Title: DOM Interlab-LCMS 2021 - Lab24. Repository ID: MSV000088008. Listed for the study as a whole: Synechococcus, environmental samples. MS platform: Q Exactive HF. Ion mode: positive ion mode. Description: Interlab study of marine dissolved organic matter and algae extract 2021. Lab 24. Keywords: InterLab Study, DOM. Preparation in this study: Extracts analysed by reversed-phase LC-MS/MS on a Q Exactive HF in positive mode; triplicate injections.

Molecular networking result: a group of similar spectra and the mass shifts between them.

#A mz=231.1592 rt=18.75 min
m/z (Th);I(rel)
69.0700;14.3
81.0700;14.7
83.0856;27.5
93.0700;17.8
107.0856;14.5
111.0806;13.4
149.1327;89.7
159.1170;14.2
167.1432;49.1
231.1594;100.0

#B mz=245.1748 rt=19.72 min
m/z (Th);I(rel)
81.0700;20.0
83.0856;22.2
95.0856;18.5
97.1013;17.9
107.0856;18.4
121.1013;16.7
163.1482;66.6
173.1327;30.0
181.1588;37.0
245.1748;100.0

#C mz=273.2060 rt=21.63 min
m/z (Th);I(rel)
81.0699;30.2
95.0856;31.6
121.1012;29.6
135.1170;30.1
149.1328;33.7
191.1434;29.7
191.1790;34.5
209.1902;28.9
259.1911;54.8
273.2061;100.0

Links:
B vs A: delta m/z 14.0156, +CH2
C vs B: delta m/z 28.0312, +C2H4

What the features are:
B: Peaks explained: 181.1588 C12H21O+, 173.1327 C13H17+, 163.1482 C12H19+, 83.0856 C6H11+. [M+H]+ of C13H24O4. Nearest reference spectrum Brassylic acid, O=C(O)CCCCCCCCCCCC(=O)O; the fit is partial, so an isomer is as likely. Chain isomers are possible.
A: The ion is C12H23O4+. May be an in-source fragment.
C: The ion is C15H29O4+. Class: Fatty Acyls.
